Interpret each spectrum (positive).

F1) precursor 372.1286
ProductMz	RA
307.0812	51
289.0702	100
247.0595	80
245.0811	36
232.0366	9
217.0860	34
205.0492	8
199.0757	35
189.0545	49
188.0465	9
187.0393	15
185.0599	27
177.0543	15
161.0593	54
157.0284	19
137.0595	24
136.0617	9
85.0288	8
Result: Tentative composition C16H22NO9+. (p = 0.85). Collision energy 27.5.
Assigned peaks: 307.0812 = C15H15O7+ | 289.0702 = C15H13O6+ | 247.0595 = C13H11O5+ | 245.0811 = C14H13O4+ | 217.0860 = C13H13O3+ | 205.0492 = C11H9O4+ | 199.0757 = C13H11O2+ | 189.0545 = C11H9O3+ | 187.0393 = C11H7O3+ | 185.0599 = C12H9O2+ | 177.0543 = C10H9O3+ | 161.0593 = C10H9O2+ | 137.0595 = C8H9O2+ | 85.0288 = C4H5O2+

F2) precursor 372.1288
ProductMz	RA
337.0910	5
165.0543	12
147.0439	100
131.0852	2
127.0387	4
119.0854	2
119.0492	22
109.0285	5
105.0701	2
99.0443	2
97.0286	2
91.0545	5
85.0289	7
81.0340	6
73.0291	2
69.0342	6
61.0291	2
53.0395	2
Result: C16H22NO9+; most likely C16H18O9 as [M+NH4]+. No structure assigned. (p = 0.99). Collision energy 27.5.
Structure candidates for C16H18O9 [M+NH4]+, most likely first: 0.13 O=COCC1OC(Oc2ccc(C=CC(=O)O)cc2)C(O)C(O)C1O (in silico) | 0.04 COC(=O)C1OC(Oc2ccc(C=CC(=O)O)cc2)C(O)C(O)C1O | 0.03 O=COCC1OC(OC(=O)C=Cc2ccc(O)cc2)C(O)C(O)C1O (in silico) | 0.80 other
Assigned peaks: 337.0910 = C16H17O8+ | 165.0543 = C9H9O3+ | 147.0439 = C9H7O2+ | 127.0387 = C6H7O3+ | 119.0492 = C8H7O+ | 109.0285 = C6H5O2+ | 91.0545 = C7H7+ | 85.0289 = C4H5O2+ | 81.0340 = C5H5O+ | 69.0342 = C4H5O+

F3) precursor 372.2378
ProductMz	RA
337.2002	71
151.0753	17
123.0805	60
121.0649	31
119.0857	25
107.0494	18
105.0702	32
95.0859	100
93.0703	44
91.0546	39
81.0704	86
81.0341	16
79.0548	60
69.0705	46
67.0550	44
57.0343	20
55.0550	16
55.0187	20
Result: C19H34NO6+; most likely C19H30O6 as [M+NH4]+. No structure assigned. (p = 0.96). Collision energy 27.5.
Assigned peaks: 337.2002 = C19H29O5+ | 151.0753 = C9H11O2+ | 123.0805 = C8H11O+ | 121.0649 = C8H9O+ | 119.0857 = C9H11+ | 107.0494 = C7H7O+ | 105.0702 = C8H9+ | 95.0859 = C7H11+ | 93.0703 = C7H9+ | 91.0546 = C7H7+ | 81.0704 = C6H9+ | 81.0341 = C5H5O+ | 79.0548 = C6H7+ | 69.0705 = C5H9+ | 67.0550 = C5H7+ | 57.0343 = C3H5O+ | 55.0550 = C4H7+ | 55.0187 = C3H3O+

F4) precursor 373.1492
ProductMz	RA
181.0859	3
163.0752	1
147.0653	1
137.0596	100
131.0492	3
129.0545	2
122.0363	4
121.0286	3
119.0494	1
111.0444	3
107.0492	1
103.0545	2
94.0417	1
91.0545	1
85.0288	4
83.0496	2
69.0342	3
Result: C17H25O9+; most likely C17H24O9 as [M+H]+. No structure assigned. (p = 0.79). Collision energy 27.5.
Assigned peaks: 137.0596 = C8H9O2+ | 85.0288 = C4H5O2+

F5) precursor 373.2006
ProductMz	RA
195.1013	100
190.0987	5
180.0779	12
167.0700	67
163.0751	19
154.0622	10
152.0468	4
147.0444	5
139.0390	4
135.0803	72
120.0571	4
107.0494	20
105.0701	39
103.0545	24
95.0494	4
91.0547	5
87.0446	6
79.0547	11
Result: Composition C22H29O5+; not identified further. (p = 0.99). Collision energy 27.5.
Assigned peaks: 195.1013 = C11H15O3+ | 180.0779 = C10H12O3+• | 167.0700 = C9H11O3+ | 163.0751 = C10H11O2+ | 154.0622 = C8H10O3+• | 147.0444 = C9H7O2+ | 135.0803 = C9H11O+ | 107.0494 = C7H7O+ | 105.0701 = C8H9+ | 103.0545 = C8H7+ | 91.0547 = C7H7+ | 87.0446 = C4H7O2+ | 79.0547 = C6H7+

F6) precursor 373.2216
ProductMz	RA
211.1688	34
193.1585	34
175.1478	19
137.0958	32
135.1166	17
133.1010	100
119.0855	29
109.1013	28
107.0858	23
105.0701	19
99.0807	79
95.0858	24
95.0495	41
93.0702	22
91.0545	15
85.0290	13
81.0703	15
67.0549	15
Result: C19H33O7+; most likely C19H32O7 as [M+H]+. No structure assigned. (p = 0.95). Collision energy 27.5.
Assigned peaks: 211.1688 = C13H23O2+ | 193.1585 = C13H21O+ | 175.1478 = C13H19+ | 137.0958 = C9H13O+ | 135.1166 = C10H15+ | 133.1010 = C10H13+ | 119.0855 = C9H11+ | 109.1013 = C8H13+ | 107.0858 = C8H11+ | 105.0701 = C8H9+ | 99.0807 = C6H11O+ | 95.0858 = C7H11+ | 95.0495 = C6H7O+ | 93.0702 = C7H9+ | 91.0545 = C7H7+ | 85.0290 = C4H5O2+ | 81.0703 = C6H9+ | 67.0549 = C5H7+

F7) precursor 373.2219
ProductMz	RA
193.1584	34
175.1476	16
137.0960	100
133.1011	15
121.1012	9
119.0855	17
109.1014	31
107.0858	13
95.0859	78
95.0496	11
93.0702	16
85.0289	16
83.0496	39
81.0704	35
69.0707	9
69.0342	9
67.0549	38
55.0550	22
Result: C19H33O7+; most likely C19H32O7 as [M+H]+. No structure assigned. Likely class: Fatty Acyls. (p = 0.82). Collision energy 27.5.
Assigned peaks: 193.1584 = C13H21O+ | 175.1476 = C13H19+ | 137.0960 = C9H13O+ | 133.1011 = C10H13+ | 121.1012 = C9H13+ | 119.0855 = C9H11+ | 109.1014 = C8H13+ | 107.0858 = C8H11+ | 95.0859 = C7H11+ | 95.0496 = C6H7O+ | 93.0702 = C7H9+ | 85.0289 = C4H5O2+ | 83.0496 = C5H7O+ | 81.0704 = C6H9+ | 69.0707 = C5H9+ | 69.0342 = C4H5O+ | 67.0549 = C5H7+ | 55.0550 = C4H7+

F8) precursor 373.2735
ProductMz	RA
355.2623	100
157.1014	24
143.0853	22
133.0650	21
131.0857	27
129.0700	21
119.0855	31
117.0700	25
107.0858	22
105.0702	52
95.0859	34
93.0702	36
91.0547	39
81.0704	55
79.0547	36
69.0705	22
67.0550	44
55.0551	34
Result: Composition C24H37O3+; not identified further. (p = 1.00). Collision energy 27.5.
Assigned peaks: 355.2623 = C24H35O2+ | 157.1014 = C12H13+ | 143.0853 = C11H11+ | 133.0650 = C9H9O+ | 131.0857 = C10H11+ | 129.0700 = C10H9+ | 119.0855 = C9H11+ | 117.0700 = C9H9+ | 107.0858 = C8H11+ | 105.0702 = C8H9+ | 95.0859 = C7H11+ | 93.0702 = C7H9+ | 91.0547 = C7H7+ | 81.0704 = C6H9+ | 79.0547 = C6H7+ | 69.0705 = C5H9+ | 67.0550 = C5H7+ | 55.0551 = C4H7+

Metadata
Study organism: Cycas revoluta
Mass spectrometer: Q Exactive
Project: Reference metabolome of Cycas revoluta, several tissues, redundant spectra removed
